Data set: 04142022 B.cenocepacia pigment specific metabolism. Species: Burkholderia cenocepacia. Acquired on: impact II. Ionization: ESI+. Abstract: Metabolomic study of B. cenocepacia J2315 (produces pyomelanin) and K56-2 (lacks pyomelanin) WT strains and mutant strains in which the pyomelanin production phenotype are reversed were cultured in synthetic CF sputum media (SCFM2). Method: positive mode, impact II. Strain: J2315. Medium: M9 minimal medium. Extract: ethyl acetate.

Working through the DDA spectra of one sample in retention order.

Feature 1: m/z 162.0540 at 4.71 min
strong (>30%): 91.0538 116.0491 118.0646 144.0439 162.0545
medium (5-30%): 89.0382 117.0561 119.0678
Fragments: 118.0646 C8H8N+, 116.0491 C8H6N+. Indole-3-carboxylic acid, C9H7NO2, [M+H]+, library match (level 2). SMILES O=C(O)c1c[nH]c2ccccc12

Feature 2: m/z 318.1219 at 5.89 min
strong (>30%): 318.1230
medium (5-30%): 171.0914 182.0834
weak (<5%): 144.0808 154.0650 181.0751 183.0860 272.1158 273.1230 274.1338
Ion formula C19H16N3O2+; adduct and structure open.

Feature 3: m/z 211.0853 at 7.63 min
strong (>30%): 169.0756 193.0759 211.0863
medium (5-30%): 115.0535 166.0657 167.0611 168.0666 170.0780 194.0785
Best structure, with high confidence: 1-acetyl beta carboline, CC(=O)c1nccc2c1[nH]c1ccccc12 (C13H10N2O, [M+H]+). Class: Harmala alkaloids.
Ranked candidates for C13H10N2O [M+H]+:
1-acetyl beta carboline, CC(=O)c1nccc2c1[nH]c1ccccc12, p=94%
other, p=6%

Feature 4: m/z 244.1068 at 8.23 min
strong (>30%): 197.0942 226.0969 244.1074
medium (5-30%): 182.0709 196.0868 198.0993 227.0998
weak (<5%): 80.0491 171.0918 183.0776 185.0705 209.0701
C13H14N3O2+; most likely C13H13N3O2 as [M+H]+. No structure assigned.

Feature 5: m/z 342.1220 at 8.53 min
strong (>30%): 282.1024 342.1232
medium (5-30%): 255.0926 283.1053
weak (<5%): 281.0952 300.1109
C21H16N3O2+; most likely C21H15N3O2 as [M+H]+. No structure assigned.
Ranked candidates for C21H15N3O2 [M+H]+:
COC(=O)c1cc2c([nH]c3ccccc32)c(-c2c[nH]c3ccccc23)n1, p=45%
COC(=O)c1cc2c([nH]c3ccccc32)c(-c2cc3ccccc3[nH]2)n1, p=17%
other, p=38%

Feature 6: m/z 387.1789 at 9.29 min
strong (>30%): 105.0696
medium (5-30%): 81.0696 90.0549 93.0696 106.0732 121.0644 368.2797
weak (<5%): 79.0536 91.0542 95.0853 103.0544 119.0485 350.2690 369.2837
C22H27O6+; most likely C22H26O6 as [M+H]+. No structure assigned.
Ranked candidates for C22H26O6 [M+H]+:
Cc1ccc(C2OC3COC(c4ccc(C)cc4)OC3C(C(O)CO)O2)cc1, p=51%
Cc1ccc(C2OCC(C3OC(c4ccc(C)cc4)OC3C(O)CO)O2)cc1, p=5%
Cc1ccc(C2OCC(C(O)C(O)C3COC(c4ccc(C)cc4)O3)O2)cc1, p=4%
other, p=40%

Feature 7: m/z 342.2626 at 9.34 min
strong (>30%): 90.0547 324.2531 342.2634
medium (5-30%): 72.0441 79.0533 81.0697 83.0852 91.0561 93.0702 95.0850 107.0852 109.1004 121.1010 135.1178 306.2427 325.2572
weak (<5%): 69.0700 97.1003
Ion formula C19H36NO4+; adduct and structure open.

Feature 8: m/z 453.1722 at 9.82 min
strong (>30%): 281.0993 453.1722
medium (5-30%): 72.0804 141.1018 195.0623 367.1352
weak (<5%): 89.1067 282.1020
C20H30NaO10+; most likely C20H30O10 as [M+Na]+. No structure assigned. Class: Carboxylic acids and derivatives.
Ranked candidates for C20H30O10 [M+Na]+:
CC1CC(=O)OC(C)CC(=O)OC(C)CC(=O)OC(C)CC(=O)OC(C)CC(=O)O1, p=51%
CCC1OC(=O)C(CC)OC(=O)C(CC)OC(=O)C(CC)OC(=O)C(CC)OC1=O, p=4%
other, p=45%

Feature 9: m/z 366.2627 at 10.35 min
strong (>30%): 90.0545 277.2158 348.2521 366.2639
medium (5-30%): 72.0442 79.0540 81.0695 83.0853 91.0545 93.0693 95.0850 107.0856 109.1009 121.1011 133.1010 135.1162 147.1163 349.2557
Ion formula C21H36NO4+; adduct and structure open.

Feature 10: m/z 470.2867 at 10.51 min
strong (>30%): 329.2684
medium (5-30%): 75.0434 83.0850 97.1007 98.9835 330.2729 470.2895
Fragments: 329.2684 C19H37O4+, 97.1007 C7H13+, 83.0850 C6H11+, 75.0434 C3H7O2+. Ion formula C21H45NO8P+; adduct and structure open.

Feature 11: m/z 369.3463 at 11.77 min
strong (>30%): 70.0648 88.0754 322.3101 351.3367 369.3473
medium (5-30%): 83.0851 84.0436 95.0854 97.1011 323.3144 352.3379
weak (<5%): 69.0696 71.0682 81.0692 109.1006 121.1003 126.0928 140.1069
C22H45N2O2+; most likely C22H44N2O2 as [M+H]+. No structure assigned.

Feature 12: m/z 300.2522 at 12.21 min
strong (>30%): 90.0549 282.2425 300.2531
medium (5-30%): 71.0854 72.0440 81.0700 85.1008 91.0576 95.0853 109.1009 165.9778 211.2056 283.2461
Fragment formulas: 282.2425 C17H32NO2+, 211.2056 C14H27O+, 95.0853 C7H11+, 90.0549 C3H8NO2+, 81.0700 C6H9+, 72.0440 C3H6NO+. C17H34NO3+; most likely C17H33NO3 as [M+H]+. No structure assigned. Class: Carboxylic acids and derivatives.
Ranked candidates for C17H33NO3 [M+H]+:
3-(tetradecanoylamino)propanoic acid, CCCCCCCCCCCCCC(=O)NCCC(=O)O, p=38%
other, p=62%

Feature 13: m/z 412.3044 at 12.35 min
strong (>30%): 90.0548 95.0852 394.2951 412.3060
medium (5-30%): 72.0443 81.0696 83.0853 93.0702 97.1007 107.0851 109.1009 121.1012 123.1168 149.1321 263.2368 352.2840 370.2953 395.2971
Ion formula C23H42NO5+; adduct and structure open. Class: Carboxylic acids and derivatives.

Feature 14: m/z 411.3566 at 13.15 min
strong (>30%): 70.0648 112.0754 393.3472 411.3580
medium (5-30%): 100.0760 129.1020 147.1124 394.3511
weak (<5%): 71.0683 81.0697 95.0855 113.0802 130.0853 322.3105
C24H47N2O3+; most likely C24H46N2O3 as [M+H]+. No structure assigned.

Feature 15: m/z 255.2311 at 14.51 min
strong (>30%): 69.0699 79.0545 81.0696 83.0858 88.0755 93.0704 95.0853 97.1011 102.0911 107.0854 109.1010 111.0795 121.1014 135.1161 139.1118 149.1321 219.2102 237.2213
Main product ions: 219.2102 C16H27+, 83.0858 C6H11+. Ion formula C16H31O2+; adduct and structure open.
Ranked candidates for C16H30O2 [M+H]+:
5-hexadecanolide, CCCCCCCCCCCC1CCCC(=O)O1, p=7%
5-Dodecyldihydro-2(3H)-furanone, CCCCCCCCCCCCC1CCC(=O)O1, p=4%
other, p=89%

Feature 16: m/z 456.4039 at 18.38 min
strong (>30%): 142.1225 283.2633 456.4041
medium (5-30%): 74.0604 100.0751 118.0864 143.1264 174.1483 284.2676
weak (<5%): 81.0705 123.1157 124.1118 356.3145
Main product ions: 283.2633 C18H35O2+, 174.1483 C9H20NO2+, 142.1225 C8H16NO+, 118.0864 C5H12NO2+, 100.0751 C5H10NO+, 74.0604 C3H8NO+. Best ion formula, uncertain: C27H54NO4+.

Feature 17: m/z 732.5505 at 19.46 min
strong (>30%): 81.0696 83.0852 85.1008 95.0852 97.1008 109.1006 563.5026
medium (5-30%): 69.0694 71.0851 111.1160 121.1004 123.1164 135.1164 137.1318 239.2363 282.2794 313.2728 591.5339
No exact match. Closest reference: PE 34:1 ([M+H]+ 718.5381), shifted by +14.0157 (+CH2). That gives C40H78NO8P ([M+H]+). Reads as one more CH2 (methylated form or homolog). The link is tentative.

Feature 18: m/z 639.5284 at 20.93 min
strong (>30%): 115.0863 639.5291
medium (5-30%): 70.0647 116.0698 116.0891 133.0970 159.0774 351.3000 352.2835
Main product ions: 116.0698 C5H10NO2+, 115.0863 C5H11N2O+, 70.0647 C4H8N+. C37H71N2O6+; most likely C37H70N2O6 as [M+H]+. No structure assigned. Class: Carboxylic acids and derivatives.
